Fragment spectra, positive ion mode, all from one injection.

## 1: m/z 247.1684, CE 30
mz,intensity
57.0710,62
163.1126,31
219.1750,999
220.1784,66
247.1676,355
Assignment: Peaks explained: 219.1750 C15H23O+, 57.0710 C4H9+. The ion is C16H23O2+. Confidence 0.99. Observed at 935 s.
Structure candidates for C16H22O2 [M+H]+, most likely first: 0.11 CC(C)(C)c1cc(C=O)c(C(C)(C)C)cc1C=O (in silico); 0.89 other

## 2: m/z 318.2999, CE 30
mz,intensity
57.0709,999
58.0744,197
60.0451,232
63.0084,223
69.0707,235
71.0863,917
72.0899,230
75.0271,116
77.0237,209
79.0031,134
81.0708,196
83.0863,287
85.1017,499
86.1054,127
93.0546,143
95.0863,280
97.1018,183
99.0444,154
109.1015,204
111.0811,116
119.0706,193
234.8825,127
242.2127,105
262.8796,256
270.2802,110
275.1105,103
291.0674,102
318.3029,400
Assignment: Assigned ions: 95.0863 C7H11+, 85.1017 C6H13+, 83.0863 C6H11+, 71.0863 C5H11+, 69.0707 C5H9+, 57.0709 C4H9+. The ion is C18H40NO3+. Confidence 0.93. Observed at 948 s.

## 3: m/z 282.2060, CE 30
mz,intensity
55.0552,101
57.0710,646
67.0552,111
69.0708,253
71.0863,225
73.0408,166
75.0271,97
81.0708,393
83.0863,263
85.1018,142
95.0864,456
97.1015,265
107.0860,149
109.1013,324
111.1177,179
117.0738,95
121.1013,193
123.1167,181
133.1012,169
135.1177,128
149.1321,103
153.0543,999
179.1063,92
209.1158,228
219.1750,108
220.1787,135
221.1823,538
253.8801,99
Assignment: Main product ions: 153.0543 C8H9O3+, 57.0710 C4H9+. Likely formula C16H24O3 ([M+NH4]+, ion C16H28NO3+). Confidence 0.96. Observed at 919 s.

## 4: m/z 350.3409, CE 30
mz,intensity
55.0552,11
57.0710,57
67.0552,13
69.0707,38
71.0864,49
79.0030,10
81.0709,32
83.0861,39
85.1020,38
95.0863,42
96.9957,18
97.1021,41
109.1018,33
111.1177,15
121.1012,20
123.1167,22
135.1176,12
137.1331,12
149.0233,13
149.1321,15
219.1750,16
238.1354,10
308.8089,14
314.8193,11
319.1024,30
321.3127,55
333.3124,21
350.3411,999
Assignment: The ion is C23H44NO+. Confidence 0.96. Observed at 965 s.

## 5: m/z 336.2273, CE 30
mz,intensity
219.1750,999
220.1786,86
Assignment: Best formula C18H29N3O3 as [M+H]+; not identified further. Observed at 967 s.

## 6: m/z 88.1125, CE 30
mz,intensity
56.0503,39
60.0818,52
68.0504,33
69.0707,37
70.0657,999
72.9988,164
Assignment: No annotation. Observed at 933 s.

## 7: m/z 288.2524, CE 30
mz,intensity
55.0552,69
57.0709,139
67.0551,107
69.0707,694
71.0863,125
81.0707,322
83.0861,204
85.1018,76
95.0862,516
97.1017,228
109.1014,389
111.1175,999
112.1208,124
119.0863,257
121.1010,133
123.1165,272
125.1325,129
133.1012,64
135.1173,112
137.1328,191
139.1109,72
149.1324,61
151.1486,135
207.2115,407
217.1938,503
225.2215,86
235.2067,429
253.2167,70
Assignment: Main product ions: 111.1175 C8H15+, 95.0862 C7H11+, 69.0707 C5H9+. Likely formula C16H30O3 ([M+NH4]+, ion C16H34NO3+). Confidence 0.97. Observed at 977 s.

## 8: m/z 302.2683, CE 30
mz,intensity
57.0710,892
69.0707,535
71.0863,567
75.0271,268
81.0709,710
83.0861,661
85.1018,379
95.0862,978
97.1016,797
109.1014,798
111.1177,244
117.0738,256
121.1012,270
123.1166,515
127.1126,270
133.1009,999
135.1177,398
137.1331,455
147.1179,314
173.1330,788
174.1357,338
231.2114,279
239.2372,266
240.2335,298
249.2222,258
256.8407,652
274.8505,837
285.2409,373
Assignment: Peaks explained: 133.1009 C10H13+, 109.1014 C8H13+, 95.0862 C7H11+, 57.0710 C4H9+. The ion is C17H36NO3+. Confidence 0.98. Observed at 989 s.

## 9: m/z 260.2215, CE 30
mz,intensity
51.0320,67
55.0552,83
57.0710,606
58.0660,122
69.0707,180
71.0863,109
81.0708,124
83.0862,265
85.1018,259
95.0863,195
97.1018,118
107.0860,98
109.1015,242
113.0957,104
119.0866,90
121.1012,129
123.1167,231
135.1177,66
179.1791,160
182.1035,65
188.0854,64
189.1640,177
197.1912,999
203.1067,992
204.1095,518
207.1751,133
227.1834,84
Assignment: Peaks explained: 197.1912 C13H25O+, 83.0862 C6H11+, 57.0710 C4H9+. Likely formula C14H26O3 ([M+NH4]+, ion C14H30NO3+). Confidence 0.92. Observed at 913 s.

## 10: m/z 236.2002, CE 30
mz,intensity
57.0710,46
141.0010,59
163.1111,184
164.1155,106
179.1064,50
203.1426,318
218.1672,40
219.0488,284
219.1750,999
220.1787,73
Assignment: Main product ions: 219.1750 C15H23O+, 57.0710 C4H9+. The ion is C15H26NO+. Confidence 1.00. Observed at 948 s.
Structure candidates, most likely first: 0.24 2-(aminomethyl)-3,5-ditert-butyl-phenol, CC(C)(C)c1cc(O)c(CN)c(C(C)(C)C)c1 as [M+H]+; 0.21 3,5-Di-tert-butylbenzaldehyde, CC(C)(C)c1cc(C=O)cc(C(C)(C)C)c1 as [M+NH4]+; 0.10 4-(aminomethyl)-2,6-ditert-butylphenol, CC(C)(C)c1cc(CN)cc(C(C)(C)C)c1O as [M+H]+; 0.45 other

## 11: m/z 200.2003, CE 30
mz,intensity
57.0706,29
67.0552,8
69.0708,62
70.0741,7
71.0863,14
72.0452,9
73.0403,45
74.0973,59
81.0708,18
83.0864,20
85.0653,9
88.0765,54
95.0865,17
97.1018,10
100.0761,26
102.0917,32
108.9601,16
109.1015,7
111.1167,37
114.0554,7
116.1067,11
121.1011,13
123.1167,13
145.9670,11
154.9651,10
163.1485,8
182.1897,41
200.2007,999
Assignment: Fragments: 88.0765 C4H10NO+, 74.0973 C4H12N+, 69.0708 C5H9+. The ion is C12H26NO+. Confidence 0.93. Observed at 941 s.

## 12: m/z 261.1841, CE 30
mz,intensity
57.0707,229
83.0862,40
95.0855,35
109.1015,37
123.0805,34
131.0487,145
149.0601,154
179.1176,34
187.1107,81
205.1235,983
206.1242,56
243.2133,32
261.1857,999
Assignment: Main product ions: 205.1235 C13H17O2+, 57.0707 C4H9+. Likely formula C17H24O2 ([M+H]+, ion C17H25O2+). Confidence 0.98. Observed at 944 s.

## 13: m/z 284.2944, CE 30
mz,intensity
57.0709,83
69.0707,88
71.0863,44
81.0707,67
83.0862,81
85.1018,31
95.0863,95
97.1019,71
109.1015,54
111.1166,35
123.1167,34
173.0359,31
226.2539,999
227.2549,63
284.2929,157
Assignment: Peaks explained: 226.2539 C15H32N+, 95.0863 C7H11+, 69.0707 C5H9+, 57.0709 C4H9+. Likely formula C18H37NO ([M+H]+, ion C18H38NO+). Confidence 0.96. Observed at 948 s.

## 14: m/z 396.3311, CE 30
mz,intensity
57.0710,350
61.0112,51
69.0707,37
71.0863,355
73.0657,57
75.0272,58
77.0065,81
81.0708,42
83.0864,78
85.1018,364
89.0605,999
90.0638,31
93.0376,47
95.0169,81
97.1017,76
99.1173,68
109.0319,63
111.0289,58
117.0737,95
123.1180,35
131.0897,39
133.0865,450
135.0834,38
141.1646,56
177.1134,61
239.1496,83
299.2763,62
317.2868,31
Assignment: Fragment formulas: 133.0865 C6H13O3+, 89.0605 C4H9O2+, 85.1018 C6H13+, 71.0863 C5H11+. Likely formula C20H42O6 ([M+NH4]+, ion C20H46NO6+). Likely class: Organooxygen compounds. Confidence 0.95. Observed at 987 s.
Structure candidates for C20H42O6 [M+NH4]+, most likely first: 0.52 2-[2-[2-[2-(2-decoxyethoxy)ethoxy]ethoxy]ethoxy]ethanol, CCCCCCCCCCOCCOCCOCCOCCOCCO; 0.06 CCCCC(C)CCCCOCCOCCOCCOCCOCCO; 0.05 CCCCCCC(C)CCOCCOCCOCCOCCOCCO; 0.04 CC(C)CCCCCCCOCCOCCOCCOCCOCCO; 0.04 CCCCCC(C)CCCOCCOCCOCCOCCOCCO; 0.29 other

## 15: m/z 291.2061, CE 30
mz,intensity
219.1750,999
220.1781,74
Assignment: Not annotated. Observed at 989 s.

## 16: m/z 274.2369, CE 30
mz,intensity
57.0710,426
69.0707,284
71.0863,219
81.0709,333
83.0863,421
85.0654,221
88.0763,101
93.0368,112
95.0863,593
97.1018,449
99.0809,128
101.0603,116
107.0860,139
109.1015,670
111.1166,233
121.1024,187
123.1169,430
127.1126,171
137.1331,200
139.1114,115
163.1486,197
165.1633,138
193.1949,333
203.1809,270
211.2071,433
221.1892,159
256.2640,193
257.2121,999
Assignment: Assigned ions: 257.2121 C15H29O3+, 109.1015 C8H13+, 95.0863 C7H11+. The ion is C15H32NO3+. Confidence 0.99. Observed at 920 s.

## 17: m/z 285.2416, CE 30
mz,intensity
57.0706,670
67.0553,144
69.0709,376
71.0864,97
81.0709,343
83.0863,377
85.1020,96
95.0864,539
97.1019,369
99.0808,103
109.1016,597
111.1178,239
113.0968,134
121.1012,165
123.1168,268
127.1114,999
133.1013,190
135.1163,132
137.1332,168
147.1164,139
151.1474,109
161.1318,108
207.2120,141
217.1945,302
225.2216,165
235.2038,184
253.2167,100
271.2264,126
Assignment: Assigned ions: 127.1114 C8H15O+, 109.1016 C8H13+, 95.0864 C7H11+, 57.0706 C4H9+. The ion is C17H33O3+. Confidence 1.00. Observed at 964 s.

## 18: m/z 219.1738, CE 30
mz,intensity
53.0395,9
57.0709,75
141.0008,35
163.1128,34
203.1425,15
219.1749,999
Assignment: Peaks explained: 163.1128 C11H15O+, 57.0709 C4H9+, 53.0395 C4H5+. Likely formula C15H22O ([M+H]+, ion C15H23O+). Confidence 0.95. Observed at 911 s.
Structure candidates for C15H22O [M+H]+, most likely first: 0.20 3,5-Di-tert-butylbenzaldehyde, CC(C)(C)c1cc(C=O)cc(C(C)(C)C)c1; 0.80 other

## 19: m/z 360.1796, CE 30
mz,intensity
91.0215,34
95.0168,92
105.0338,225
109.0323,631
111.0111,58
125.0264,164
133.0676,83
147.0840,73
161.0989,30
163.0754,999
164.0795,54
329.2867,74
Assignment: The ion is C20H26NO5+. This ion alone may not settle the call. Confidence 0.98. Observed at 921 s.

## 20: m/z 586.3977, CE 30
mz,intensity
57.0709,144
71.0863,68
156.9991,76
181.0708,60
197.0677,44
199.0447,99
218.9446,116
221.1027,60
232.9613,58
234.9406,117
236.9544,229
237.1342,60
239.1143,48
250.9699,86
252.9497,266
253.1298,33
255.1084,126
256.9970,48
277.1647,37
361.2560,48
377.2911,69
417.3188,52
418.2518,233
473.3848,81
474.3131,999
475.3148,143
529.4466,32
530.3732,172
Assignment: Unknown. Observed at 1000 s.

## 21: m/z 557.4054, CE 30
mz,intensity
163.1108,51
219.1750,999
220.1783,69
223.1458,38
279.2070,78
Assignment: Main product ions: 279.2070 C16H27N2O2+, 219.1750 C15H23O+. The ion is C32H53N4O4+. Likely class: Benzene and substituted derivatives. Confidence 0.97. Observed at 912 s.
Structure candidates for C16H26N2O2 [2M+H]+, most likely first: 0.29 (3,5-ditert-butyl-4-hydroxyphenyl)methylurea, CC(C)(C)c1cc(CNC(N)=O)cc(C(C)(C)C)c1O; 0.10 CN(Cc1cc(C(C)(C)C)c(O)c(C(C)(C)C)c1)N=O (in silico); 0.61 other

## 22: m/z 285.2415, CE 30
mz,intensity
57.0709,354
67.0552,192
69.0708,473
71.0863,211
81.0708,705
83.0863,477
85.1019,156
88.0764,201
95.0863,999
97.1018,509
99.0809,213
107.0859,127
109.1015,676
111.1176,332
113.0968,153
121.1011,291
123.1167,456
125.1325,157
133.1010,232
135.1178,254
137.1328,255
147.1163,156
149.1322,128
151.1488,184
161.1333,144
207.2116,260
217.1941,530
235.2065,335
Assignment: The ion is C17H33O3+. Confidence 1.00. Observed at 986 s.

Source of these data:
Species: Homo sapiens
Mass spectrometer: Agilent 6545 QTOF
Sample: extract: 80% methanol; strain: MDA-MB-231; material: breast cancer cells; genotype: control (empty vector); chromatography: Reversed phase; Agilent InfityLab Poroshell 120 SB-C18 (100 x 2.1mm, 2.7um)
Dataset: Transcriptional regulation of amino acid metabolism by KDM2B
